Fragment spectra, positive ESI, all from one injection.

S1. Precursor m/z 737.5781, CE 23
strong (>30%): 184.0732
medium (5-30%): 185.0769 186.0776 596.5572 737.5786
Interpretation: Ion formula C39H82N2O8P+; adduct and structure open. This ion alone may not settle the call. Estimated probability 0.91. tR 441 s.

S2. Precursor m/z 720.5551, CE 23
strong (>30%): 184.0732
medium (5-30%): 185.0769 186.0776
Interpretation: Lipid PC 31:0 (C39H78NO8P, [M+H]+); chains and positions are not fixed. Estimated probability 0.95. tR 443 s.

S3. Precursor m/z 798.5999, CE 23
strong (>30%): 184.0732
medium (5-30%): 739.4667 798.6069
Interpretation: Ion formula C45H85NO8P+; adduct and structure open. Estimated probability 1.00. tR 449 s.

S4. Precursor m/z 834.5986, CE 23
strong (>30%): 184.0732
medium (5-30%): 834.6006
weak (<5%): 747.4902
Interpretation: Lipid: PC 40:6 (C48H84NO8P, [M+H]+). tR 451 s.

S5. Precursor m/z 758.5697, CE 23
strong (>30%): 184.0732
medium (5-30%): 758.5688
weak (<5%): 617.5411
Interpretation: PC 34:2, C42H80NO8P, [M+H]+; phosphatidylcholine by its class-specific fragments. tR 453 s.

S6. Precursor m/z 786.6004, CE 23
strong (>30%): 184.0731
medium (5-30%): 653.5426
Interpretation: [M+H]+ of PC 36:2, C44H84NO8P (rule-based lipid annotation). tR 453 s.

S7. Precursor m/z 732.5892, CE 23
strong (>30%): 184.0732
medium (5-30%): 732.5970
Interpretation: Lipid PC O-33:1 (C41H82NO7P, [M+H]+); chains and positions are not fixed. Estimated probability 0.93. tR 454 s.

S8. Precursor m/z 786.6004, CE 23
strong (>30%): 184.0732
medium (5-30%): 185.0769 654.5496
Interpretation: Lipid: PC 36:2 (C44H84NO8P, [M+H]+). tR 454 s.

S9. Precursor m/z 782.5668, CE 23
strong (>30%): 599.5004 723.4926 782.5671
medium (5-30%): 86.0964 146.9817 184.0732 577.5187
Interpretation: Peaks explained: 723.4926 C39H73NaO8P+, 599.5004 C37H68NaO4+, 577.5187 C37H69O4+, 146.9817 C2H5NaO4P+. Lipid PC 34:1 (C42H82NO8P, [M+Na]+); chains and positions are not fixed. Estimated probability 0.94. tR 455 s.

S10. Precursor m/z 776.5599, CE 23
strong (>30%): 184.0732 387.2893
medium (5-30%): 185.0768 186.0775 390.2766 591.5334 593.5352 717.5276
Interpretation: Ion formula C45H79NO7P+; adduct and structure open. Class: Glycerophospholipids. Estimated probability 1.00. tR 457 s.

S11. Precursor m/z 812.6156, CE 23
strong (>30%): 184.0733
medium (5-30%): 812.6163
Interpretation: Level 3: PC 38:3 | C46H86NO8P | [M+H]+. tR 462 s.

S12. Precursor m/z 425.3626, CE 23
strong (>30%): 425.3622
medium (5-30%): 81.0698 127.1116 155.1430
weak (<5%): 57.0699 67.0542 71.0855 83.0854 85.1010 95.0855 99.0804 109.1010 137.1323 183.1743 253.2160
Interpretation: Assigned ions: 183.1743 C12H23O+, 155.1430 C10H19O+, 127.1116 C8H15O+, 95.0855 C7H11+, 81.0698 C6H9+, 57.0699 C4H9+. Ion formula C26H49O4+; adduct and structure open. Estimated probability 1.00. tR 467 s.

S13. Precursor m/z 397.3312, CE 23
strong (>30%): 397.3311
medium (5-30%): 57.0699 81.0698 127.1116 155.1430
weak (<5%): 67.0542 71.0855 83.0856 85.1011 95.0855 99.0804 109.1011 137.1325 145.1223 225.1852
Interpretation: Ion formula C24H45O4+; adduct and structure open. May be an in-source fragment. Estimated probability 0.99. tR 467 s.

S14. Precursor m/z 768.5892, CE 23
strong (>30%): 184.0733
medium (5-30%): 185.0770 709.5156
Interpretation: Main product ions: 709.5156 C41H74O7P+, 184.0733 C5H15NO4P+. Lipid PC O-36:4 (C44H82NO7P, [M+H]+); chains and positions are not fixed. Estimated probability 0.92. tR 469 s.

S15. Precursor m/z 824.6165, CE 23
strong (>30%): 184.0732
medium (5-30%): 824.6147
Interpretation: Likely formula C47H86NO8P ([M+H]+, ion C47H87NO8P+). Estimated probability 0.99. tR 470 s.

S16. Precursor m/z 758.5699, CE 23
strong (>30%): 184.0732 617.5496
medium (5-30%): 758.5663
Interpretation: Peaks explained: 617.5496 C40H73O4+, 184.0732 C5H15NO4P+. Ion formula C42H81NO8P+; adduct and structure open. Estimated probability 0.99. tR 471 s.

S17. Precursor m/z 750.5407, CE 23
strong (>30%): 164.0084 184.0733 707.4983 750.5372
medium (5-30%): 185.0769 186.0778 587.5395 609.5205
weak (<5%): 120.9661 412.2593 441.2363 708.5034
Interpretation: Ion formula C41H78NNaO7P+; adduct and structure open. Class: Glycerophospholipids. This ion alone may not settle the call. Estimated probability 0.94. tR 472 s.

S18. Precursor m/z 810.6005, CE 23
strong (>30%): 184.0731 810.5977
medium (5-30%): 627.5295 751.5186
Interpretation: Ion formula C44H86NNaO8P+; adduct and structure open. Estimated probability 0.95. tR 472 s.

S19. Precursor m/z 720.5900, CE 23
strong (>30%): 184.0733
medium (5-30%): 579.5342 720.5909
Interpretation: Main product ions: 579.5342 C37H71O4+, 184.0733 C5H15NO4P+. Lipid PC O-32:0 (C40H82NO7P, [M+H]+); chains and positions are not fixed. Estimated probability 0.91. tR 473 s.

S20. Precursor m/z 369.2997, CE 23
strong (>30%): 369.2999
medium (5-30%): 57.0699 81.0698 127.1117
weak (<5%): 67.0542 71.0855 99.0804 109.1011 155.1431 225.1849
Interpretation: Main product ions: 127.1117 C8H15O+, 57.0699 C4H9+. Ion formula C22H41O4+; adduct and structure open. Estimated probability 1.00. tR 474 s.

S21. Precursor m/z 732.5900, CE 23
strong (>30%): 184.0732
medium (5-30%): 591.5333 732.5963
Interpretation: Lipid PC O-33:1 (C41H82NO7P, [M+H]+); chains and positions are not fixed. Estimated probability 0.99. tR 476 s.

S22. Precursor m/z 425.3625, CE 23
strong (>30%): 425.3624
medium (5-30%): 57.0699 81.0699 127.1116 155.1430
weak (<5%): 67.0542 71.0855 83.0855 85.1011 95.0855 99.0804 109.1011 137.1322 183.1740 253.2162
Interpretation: Ion formula C26H49O4+; adduct and structure open. Estimated probability 1.00. tR 477 s.

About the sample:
Species: Homo sapiens
Acquired on: Thermo Orbitrap Exploris 240
Study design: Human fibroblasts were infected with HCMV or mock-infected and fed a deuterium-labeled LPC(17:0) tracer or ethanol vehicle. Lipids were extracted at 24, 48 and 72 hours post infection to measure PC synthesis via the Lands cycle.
This injection: strain: HFF-hTERT fibroblasts; material: cultured fibroblast cells; time: 24 hours post infection; treatment: mock infection; chromatography: Reversed phase; Phenomenex Kinetex C18 (100 x 2.1mm,2.6um)
Study: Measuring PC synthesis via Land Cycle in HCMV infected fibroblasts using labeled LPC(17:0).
